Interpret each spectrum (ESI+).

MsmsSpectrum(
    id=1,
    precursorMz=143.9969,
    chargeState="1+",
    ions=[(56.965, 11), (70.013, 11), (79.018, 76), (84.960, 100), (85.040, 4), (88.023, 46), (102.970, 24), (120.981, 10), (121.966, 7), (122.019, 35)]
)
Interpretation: No confident match or formula. RT = 132 s

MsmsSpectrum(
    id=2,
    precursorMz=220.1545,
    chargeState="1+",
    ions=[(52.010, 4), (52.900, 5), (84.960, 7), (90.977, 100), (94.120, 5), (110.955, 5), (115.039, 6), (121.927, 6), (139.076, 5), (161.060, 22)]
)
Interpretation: Unknown. RT = 92 s

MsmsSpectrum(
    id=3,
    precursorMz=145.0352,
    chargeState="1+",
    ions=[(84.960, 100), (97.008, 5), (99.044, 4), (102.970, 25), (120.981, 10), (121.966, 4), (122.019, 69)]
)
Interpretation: Unassigned. RT = 64 s

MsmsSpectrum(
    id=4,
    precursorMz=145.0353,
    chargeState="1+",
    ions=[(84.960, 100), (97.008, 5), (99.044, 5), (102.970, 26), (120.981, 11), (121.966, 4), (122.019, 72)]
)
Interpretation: No annotation. RT = 80 s

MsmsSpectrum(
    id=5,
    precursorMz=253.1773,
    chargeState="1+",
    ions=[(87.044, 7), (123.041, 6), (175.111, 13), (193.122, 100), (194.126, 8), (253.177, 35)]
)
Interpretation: No annotation. RT = 141 s

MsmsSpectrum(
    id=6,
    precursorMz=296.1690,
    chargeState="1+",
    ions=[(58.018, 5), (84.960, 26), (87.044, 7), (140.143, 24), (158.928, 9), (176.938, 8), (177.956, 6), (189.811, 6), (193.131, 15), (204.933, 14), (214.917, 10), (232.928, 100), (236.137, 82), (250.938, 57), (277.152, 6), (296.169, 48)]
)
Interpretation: No confident match or formula. RT = 88 s

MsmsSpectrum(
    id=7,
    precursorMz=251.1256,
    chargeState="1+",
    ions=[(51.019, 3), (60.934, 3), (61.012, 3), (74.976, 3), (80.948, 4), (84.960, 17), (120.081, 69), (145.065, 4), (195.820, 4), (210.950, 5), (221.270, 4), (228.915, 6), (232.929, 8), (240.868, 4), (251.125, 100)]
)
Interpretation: Unassigned. RT = 102 s

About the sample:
Source given for the study: environmental samples
Mass spectrometer: Q Exactive
Preparation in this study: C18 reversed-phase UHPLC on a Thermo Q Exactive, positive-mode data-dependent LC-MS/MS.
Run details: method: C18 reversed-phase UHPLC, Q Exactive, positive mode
Data set: EMP 500 Metabolomics
